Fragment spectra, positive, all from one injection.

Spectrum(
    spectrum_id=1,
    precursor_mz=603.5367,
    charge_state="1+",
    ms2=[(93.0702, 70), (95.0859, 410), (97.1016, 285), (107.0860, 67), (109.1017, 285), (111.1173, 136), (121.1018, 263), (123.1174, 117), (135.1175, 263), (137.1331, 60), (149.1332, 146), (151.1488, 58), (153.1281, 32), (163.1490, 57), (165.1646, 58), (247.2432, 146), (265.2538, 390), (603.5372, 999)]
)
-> Likely formula C39H72O5 ([M+H-H2O]+, ion C39H71O4+). Class: Glycerolipids. Confidence 0.96. It comes off at 1029 s.
Assigned peaks: 603.5372: precursor; 265.2538: C18H33O+; 247.2432: C18H31+; 165.1646: C12H21+; 163.1490: C12H19+; 153.1281: C10H17O+; 151.1488: C11H19+; 149.1332: C11H17+; 137.1331: C10H17+; 135.1175: C10H15+; 123.1174: C9H15+; 121.1018: C9H13+; 111.1173: C8H15+; 109.1017: C8H13+; 107.0860: C8H11+; 97.1016: C7H13+; 95.0859: C7H11+; 93.0702: C7H9+

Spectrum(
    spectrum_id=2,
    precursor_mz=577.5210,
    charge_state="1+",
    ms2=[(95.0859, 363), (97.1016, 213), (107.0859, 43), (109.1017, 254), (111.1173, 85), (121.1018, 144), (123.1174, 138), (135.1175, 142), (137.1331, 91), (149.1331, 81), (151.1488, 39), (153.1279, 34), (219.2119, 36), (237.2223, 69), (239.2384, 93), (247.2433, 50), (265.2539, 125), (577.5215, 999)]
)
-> The ion is C37H69O4+. Class: Glycerolipids. Confidence 1.00. It comes off at 1029 s.
Assigned peaks: 577.5215: precursor; 265.2539: C18H33O+; 247.2433: C18H31+; 239.2384: C16H31O+; 237.2223: C16H29O+; 219.2119: C16H27+; 153.1279: C10H17O+; 151.1488: C11H19+; 149.1331: C11H17+; 137.1331: C10H17+; 135.1175: C10H15+; 123.1174: C9H15+; 121.1018: C9H13+; 111.1173: C8H15+; 109.1017: C8H13+; 107.0859: C8H11+; 97.1016: C7H13+; 95.0859: C7H11+

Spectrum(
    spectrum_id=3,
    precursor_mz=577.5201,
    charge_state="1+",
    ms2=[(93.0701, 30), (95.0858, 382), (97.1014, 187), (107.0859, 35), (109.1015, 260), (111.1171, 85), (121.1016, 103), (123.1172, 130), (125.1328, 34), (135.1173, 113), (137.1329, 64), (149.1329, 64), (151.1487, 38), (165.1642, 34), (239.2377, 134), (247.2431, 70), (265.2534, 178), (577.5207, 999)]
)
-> The ion is C37H69O4+. Class: Glycerolipids. Confidence 1.00. It comes off at 1015 s.
Assigned peaks: 577.5207: precursor; 265.2534: C18H33O+; 247.2431: C18H31+; 239.2377: C16H31O+; 165.1642: C12H21+; 151.1487: C11H19+; 149.1329: C11H17+; 137.1329: C10H17+; 135.1173: C10H15+; 125.1328: C9H17+; 123.1172: C9H15+; 121.1016: C9H13+; 111.1171: C8H15+; 109.1015: C8H13+; 107.0859: C8H11+; 97.1014: C7H13+; 95.0858: C7H11+; 93.0701: C7H9+

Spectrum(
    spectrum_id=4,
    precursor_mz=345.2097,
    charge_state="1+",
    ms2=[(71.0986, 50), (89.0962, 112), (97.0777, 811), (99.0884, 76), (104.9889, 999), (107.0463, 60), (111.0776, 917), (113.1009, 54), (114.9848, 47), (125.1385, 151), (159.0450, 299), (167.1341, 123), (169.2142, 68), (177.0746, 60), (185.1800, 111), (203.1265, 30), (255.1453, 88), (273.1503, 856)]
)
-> No annotation. It comes off at 1019 s.

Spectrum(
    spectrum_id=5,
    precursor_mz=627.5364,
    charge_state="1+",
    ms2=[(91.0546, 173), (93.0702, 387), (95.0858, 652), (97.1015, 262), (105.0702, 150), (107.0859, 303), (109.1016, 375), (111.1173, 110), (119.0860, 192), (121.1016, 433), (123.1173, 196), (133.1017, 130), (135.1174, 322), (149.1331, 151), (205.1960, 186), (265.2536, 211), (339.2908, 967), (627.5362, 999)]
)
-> Likely formula C41H72O5 ([M+H-H2O]+, ion C41H71O4+). Class: Glycerolipids. Confidence 0.96. It comes off at 1008 s.
Assigned peaks: 627.5362: precursor; 339.2908: C21H39O3+; 265.2536: C18H33O+; 205.1960: C15H25+; 149.1331: C11H17+; 135.1174: C10H15+; 133.1017: C10H13+; 123.1173: C9H15+; 121.1016: C9H13+; 119.0860: C9H11+; 111.1173: C8H15+; 109.1016: C8H13+; 107.0859: C8H11+; 105.0702: C8H9+; 97.1015: C7H13+; 95.0858: C7H11+; 93.0702: C7H9+; 91.0546: C7H7+

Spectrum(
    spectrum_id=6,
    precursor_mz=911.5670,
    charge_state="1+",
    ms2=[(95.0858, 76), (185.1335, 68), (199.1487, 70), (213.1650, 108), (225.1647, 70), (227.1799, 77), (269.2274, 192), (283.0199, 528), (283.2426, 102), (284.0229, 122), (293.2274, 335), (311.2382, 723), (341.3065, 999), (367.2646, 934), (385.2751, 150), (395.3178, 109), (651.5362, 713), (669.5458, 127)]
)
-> Likely formula C49H83O13P ([M+H]+, ion C49H84O13P+). Class: Glycerophospholipids. Confidence 0.94. It comes off at 1013 s.
Assigned peaks: 395.3178: C24H43O4+; 385.2751: C25H37O3+; 367.2646: C25H35O2+; 341.3065: C21H41O3+; 311.2382: C22H31O+; 293.2274: C22H29+; 283.2426: C21H31+; 269.2274: C20H29+; 227.1799: C17H23+; 225.1647: C17H21+; 213.1650: C16H21+; 199.1487: C15H19+; 185.1335: C14H17+; 95.0858: C7H11+

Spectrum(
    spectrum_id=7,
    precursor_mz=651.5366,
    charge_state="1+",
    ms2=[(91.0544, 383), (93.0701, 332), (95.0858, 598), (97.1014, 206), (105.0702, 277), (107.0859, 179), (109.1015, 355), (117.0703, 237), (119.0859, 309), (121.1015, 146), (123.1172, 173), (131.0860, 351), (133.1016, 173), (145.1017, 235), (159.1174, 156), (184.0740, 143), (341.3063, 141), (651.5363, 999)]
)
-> Likely formula C43H72O5 ([M+H-H2O]+, ion C43H71O4+). Class: Glycerolipids. Confidence 0.95. It comes off at 1008 s.
Assigned peaks: 651.5363: precursor; 341.3063: C21H41O3+; 184.0740: C9H12O4+•; 159.1174: C12H15+; 145.1017: C11H13+; 133.1016: C10H13+; 131.0860: C10H11+; 123.1172: C9H15+; 121.1015: C9H13+; 119.0859: C9H11+; 117.0703: C9H9+; 109.1015: C8H13+; 107.0859: C8H11+; 105.0702: C8H9+; 97.1014: C7H13+; 95.0858: C7H11+; 93.0701: C7H9+; 91.0544: C7H7+

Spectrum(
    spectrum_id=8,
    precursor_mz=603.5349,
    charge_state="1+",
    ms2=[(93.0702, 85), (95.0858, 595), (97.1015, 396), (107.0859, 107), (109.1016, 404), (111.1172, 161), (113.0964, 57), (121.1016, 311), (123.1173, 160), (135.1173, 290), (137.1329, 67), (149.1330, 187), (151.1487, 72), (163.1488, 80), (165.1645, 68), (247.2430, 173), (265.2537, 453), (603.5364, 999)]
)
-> Likely formula C39H72O5 ([M+H-H2O]+, ion C39H71O4+). Class: Glycerolipids. Confidence 0.96. It comes off at 1019 s.
Assigned peaks: 603.5364: precursor; 265.2537: C18H33O+; 247.2430: C18H31+; 165.1645: C12H21+; 163.1488: C12H19+; 151.1487: C11H19+; 149.1330: C11H17+; 137.1329: C10H17+; 135.1173: C10H15+; 123.1173: C9H15+; 121.1016: C9H13+; 113.0964: C7H13O+; 111.1172: C8H15+; 109.1016: C8H13+; 107.0859: C8H11+; 97.1015: C7H13+; 95.0858: C7H11+; 93.0702: C7H9+

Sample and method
Sample origin: Homo sapiens
Instrument: LTQ Orbitrap Velos
Preparation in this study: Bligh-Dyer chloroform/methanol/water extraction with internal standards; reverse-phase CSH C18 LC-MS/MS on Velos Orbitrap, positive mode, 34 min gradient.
Treatment: SARS-CoV-2 infection (USA-WA1/2020)
Material: cells
Time: 24 h
Strain: HEK293T-ACE2
Study: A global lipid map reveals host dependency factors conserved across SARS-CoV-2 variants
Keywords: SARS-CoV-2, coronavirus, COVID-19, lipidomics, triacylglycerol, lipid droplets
